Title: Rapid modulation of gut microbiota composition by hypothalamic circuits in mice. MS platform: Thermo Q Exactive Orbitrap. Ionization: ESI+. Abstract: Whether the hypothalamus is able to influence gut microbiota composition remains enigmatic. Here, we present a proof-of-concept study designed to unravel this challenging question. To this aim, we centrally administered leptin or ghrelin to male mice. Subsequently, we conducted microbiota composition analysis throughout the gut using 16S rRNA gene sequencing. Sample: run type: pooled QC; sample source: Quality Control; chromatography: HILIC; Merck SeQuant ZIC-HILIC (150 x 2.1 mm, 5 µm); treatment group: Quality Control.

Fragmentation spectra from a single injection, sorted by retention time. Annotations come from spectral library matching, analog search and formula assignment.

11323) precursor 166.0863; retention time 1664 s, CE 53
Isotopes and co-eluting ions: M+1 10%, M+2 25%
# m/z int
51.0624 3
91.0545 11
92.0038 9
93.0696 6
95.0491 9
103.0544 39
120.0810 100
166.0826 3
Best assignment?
Phenylalanine, C9H11NO2, [M+H]+, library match (level 2). SMILES NC(Cc1ccccc1)C(=O)O Stereochemistry is not determined.
Peaks:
- 120.0810 = C8H10N+ phenylalanine immonium
- 103.0544 = C8H7+ (CH5NO2 lost)
- 95.0491 = C6H7O+ (C3H5NO lost)
- 93.0696 = C7H9+ from *Cc1ccccc1
- 91.0545 = C7H7+ benzyl/tropylium

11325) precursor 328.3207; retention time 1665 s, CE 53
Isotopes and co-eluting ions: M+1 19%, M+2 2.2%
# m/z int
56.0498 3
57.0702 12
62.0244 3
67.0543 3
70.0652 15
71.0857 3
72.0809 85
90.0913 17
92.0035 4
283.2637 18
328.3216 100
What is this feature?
Likely formula C20H41NO2 ([M+H]+, ion C20H42NO2+).
Possible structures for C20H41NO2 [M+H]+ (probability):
- 2-(dimethylamino)ethyl hexadecanoate, CCCCCCCCCCCCCCCC(=O)OCCN(C)C, p=16%
- 1-(dimethylamino)ethyl hexadecanoate, CCCCCCCCCCCCCCCC(=O)OC(C)N(C)C, p=9%
- other, p=75%
Peaks:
- 328.3216 = precursor
- 283.2637 = C18H35O2+ (C2H7N lost)
- 90.0913 = C4H12NO+
- 72.0809 = C4H10N+
- 71.0857 = C5H11+
- 70.0652 = C4H8N+
- 57.0702 = C4H9+

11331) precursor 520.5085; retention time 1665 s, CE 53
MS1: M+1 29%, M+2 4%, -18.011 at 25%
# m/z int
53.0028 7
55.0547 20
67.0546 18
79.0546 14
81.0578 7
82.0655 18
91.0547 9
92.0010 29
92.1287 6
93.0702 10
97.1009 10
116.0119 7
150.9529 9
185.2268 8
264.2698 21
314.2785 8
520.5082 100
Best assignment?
Fragments are those of a ceramide. Mass fits Cer 18:1;O2/16:0, C34H67NO3, as [M+H-H2O]+. Double-bond positions are not determined.
Peaks:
- 520.5082 = precursor
- 264.2698 = C18H34N+
- 185.2268 = C13H29+
- 97.1009 = C7H13+
- 93.0702 = C7H9+
- 91.0547 = C7H7+
- 82.0655 = C5H8N+
- 79.0546 = C6H7+
- 67.0546 = C5H7+
- 55.0547 = C4H7+
- 53.0028 = C3HO+

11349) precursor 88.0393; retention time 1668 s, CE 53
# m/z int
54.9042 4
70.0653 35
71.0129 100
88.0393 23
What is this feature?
Composition C3H6NO2+; not identified further.
Peaks:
- 88.0393 = precursor
- 71.0129 = C3H3O2+ (NH3 lost)

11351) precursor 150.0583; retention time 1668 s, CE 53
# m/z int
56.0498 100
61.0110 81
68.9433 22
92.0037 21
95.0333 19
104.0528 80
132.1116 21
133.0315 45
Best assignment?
No confident match or formula.

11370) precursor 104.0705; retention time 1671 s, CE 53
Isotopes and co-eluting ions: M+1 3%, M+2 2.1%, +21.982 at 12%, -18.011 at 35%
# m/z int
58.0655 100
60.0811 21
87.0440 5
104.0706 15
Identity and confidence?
Likely formula C4H9NO2 ([M+H]+, ion C4H10NO2+). Likely class: Carboxylic acids and derivatives.
Possible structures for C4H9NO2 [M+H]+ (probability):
- 2-aminobutyric acid, CCC(N)C(=O)O, p=14%
- other, p=86%
Peaks:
- 104.0706 = precursor
- 87.0440 = C4H7O2+ (NH3 lost)
- 60.0811 = C3H10N+ (CO2 lost)
- 58.0655 = C3H8N+ (CH2O2 lost)

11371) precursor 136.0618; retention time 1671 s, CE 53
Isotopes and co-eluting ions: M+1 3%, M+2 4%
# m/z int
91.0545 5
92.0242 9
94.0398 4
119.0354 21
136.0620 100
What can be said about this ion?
Composition C5H6N5+; not identified further. Likely class: Imidazopyrimidines.
Peaks:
- 136.0620 = precursor
- 119.0354 = C5H3N4+ (NH3 lost)
- 94.0398 = C4H4N3+ (CH2N2 lost)
- 92.0242 = C4H2N3+ (CH4N2 lost)

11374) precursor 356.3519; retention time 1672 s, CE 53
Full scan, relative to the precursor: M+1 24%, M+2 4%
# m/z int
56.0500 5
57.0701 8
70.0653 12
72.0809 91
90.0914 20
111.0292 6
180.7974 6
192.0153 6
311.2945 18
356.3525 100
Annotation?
Likely formula C22H45NO2 ([M+H]+, ion C22H46NO2+). Likely class: Fatty Acyls.
Possible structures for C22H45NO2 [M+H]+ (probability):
- 2-(dimethylamino)ethyl octadecanoate, CCCCCCCCCCCCCCCCCC(=O)OCCN(C)C, p=28%
- 1-(dimethylamino)ethyl octadecanoate, CCCCCCCCCCCCCCCCCC(=O)OC(C)N(C)C, p=4%
- other, p=68%
Peaks:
- 356.3525 = precursor
- 311.2945 = C20H39O2+ (C2H7N lost)
- 90.0914 = C4H12NO+
- 72.0809 = C4H10N+
- 70.0653 = C4H8N+
- 57.0701 = C4H9+
- 56.0500 = C3H6N+

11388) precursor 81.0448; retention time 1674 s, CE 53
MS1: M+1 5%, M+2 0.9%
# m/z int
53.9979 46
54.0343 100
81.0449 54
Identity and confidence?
Likely formula C4H4N2 ([M+H]+, ion C4H5N2+).
Possible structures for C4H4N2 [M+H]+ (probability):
- Pyrimidine, c1cncnc1, p=30%
- Pyrazine, c1cnccn1, p=17%
- Succinonitrile, N#CCCC#N, p=9%
- Pyridazine, c1ccnnc1, p=8%
- cyclobut-3-ene-1,2-diimine, N=c1ccc1=N, p=6%
- other, p=30%
Peaks:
- 81.0449 = precursor
- 54.0343 = C3H4N+ (HCN lost)

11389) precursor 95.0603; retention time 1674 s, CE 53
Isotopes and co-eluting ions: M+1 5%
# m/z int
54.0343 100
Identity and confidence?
Composition C5H7N2+; not identified further.
Peaks:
- 54.0343 = C3H4N+ (C2H3N lost)

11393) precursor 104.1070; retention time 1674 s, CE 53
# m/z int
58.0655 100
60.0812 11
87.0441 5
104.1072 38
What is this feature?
Composition C5H14NO+; not identified further. Likely class: Organonitrogen compounds.
Peaks:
- 104.1072 = precursor
- 60.0812 = C3H10N+ (C2H4O lost)
- 58.0655 = C3H8N+ (C2H6O lost)

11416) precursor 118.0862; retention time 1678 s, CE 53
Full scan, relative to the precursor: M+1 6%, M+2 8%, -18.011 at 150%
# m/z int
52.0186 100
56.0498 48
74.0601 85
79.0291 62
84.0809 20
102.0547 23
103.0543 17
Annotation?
Composition C5H12NO2+; not identified further.
Peaks:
- 102.0547 = C4H8NO2+ (CH4 lost)
- 74.0601 = C3H8NO+ (C2H4O lost)
- 56.0498 = C3H6N+ (C2H6O2 lost)
- 52.0186 = C3H2N+ (C2H10O2 lost)

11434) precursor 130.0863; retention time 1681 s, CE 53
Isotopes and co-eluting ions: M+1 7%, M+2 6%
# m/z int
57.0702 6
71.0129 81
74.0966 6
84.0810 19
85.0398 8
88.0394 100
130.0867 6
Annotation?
Composition C6H12NO2+; not identified further.
Peaks:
- 130.0867 = precursor
- 88.0394 = C3H6NO2+ (C3H6 lost)
- 84.0810 = C5H10N+ (CH2O2 lost)
- 74.0966 = C4H12N+ (C2O2 lost)
- 71.0129 = C3H3O2+ (C3H9N lost)
- 57.0702 = C4H9+ (C2H3NO2 lost)

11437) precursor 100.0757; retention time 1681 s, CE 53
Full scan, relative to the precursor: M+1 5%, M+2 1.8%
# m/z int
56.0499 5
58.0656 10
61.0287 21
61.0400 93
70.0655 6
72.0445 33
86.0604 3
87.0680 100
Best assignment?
Composition C5H10NO+; not identified further.
Peaks:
- 72.0445 = C3H6NO+ (C2H4 lost)
- 70.0655 = C4H8N+ (CH2O lost)
- 58.0656 = C3H8N+ (C2H2O lost)
- 56.0499 = C3H6N+ (C2H4O lost)

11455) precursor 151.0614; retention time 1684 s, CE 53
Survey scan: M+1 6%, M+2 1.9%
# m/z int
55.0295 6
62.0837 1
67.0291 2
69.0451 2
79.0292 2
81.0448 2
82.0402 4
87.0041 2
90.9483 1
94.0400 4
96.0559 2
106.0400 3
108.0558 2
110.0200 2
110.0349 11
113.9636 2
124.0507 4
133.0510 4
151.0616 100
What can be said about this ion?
Composition C6H7N4O+; not identified further. Likely class: Imidazopyrimidines.
Peaks:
- 151.0616 = precursor
- 133.0510 = C6H5N4+ (H2O lost)
- 124.0507 = C5H6N3O+ (HCN lost)
- 110.0349 = C4H4N3O+ (C2H3N lost)
- 108.0558 = C5H6N3+ (HNCO lost)
- 106.0400 = C5H4N3+ (CH3NO lost)
- 96.0559 = C4H6N3+ (C2HNO lost)
- 94.0400 = C4H4N3+ (C2H3NO lost)
- 82.0402 = C3H4N3+ (C3H3NO lost)
- 81.0448 = C4H5N2+ (C2H2N2O lost)
- 79.0292 = C4H3N2+ (C2H4N2O lost)
- 69.0451 = C3H5N2+ (C3H2N2O lost)
- 67.0291 = C3H3N2+ (C3H4N2O lost)
- 55.0295 = C2H3N2+ (C4H4N2O lost)

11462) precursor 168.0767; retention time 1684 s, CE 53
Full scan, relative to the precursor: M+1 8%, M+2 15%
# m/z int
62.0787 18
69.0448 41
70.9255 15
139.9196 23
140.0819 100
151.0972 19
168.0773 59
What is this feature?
Composition C7H10N3O2+; not identified further.
Peaks:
- 168.0773 = precursor
- 140.0819 = C6H10N3O+ (CO lost)
- 69.0448 = C3H5N2+ (C4H5NO2 lost)

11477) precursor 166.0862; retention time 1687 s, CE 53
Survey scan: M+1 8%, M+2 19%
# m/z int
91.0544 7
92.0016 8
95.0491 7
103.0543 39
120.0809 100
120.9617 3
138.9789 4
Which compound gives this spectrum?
Phenylalanine, NC(Cc1ccccc1)C(=O)O; C9H11NO2, [M+H]+. No standard was run. Likely class: Carboxylic acids and derivatives.
Possible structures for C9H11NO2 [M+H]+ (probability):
- Phenylalanine, NC(Cc1ccccc1)C(=O)O, p=94%
- other, p=6%
Peaks:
- 120.0809 = C8H10N+ phenylalanine immonium
- 103.0543 = C8H7+ (CH5NO2 lost)
- 95.0491 = C6H7O+ (C3H5NO lost)
- 91.0544 = C7H7+ benzyl/tropylium

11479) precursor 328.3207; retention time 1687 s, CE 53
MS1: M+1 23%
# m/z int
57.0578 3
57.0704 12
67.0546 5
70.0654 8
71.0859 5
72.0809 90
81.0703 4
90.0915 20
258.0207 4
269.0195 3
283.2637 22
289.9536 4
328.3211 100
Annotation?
Likely formula C20H41NO2 ([M+H]+, ion C20H42NO2+). Likely class: Fatty Acyls.
Possible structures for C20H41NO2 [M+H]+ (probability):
- 2-(dimethylamino)ethyl hexadecanoate, CCCCCCCCCCCCCCCC(=O)OCCN(C)C, p=16%
- 1-(dimethylamino)ethyl hexadecanoate, CCCCCCCCCCCCCCCC(=O)OC(C)N(C)C, p=9%
- other, p=75%
Peaks:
- 328.3211 = precursor
- 283.2637 = C18H35O2+ (C2H7N lost)
- 90.0915 = C4H12NO+
- 81.0703 = C6H9+
- 72.0809 = C4H10N+
- 71.0859 = C5H11+
- 70.0654 = C4H8N+
- 67.0546 = C5H7+
- 57.0704 = C4H9+

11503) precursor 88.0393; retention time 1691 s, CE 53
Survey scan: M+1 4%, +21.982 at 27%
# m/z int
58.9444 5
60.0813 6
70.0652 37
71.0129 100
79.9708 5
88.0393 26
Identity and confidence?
Composition C3H6NO2+; not identified further.
Peaks:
- 88.0393 = precursor
- 71.0129 = C3H3O2+ (NH3 lost)

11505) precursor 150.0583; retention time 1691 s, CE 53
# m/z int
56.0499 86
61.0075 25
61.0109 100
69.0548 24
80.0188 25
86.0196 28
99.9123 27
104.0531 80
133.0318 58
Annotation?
Unknown.
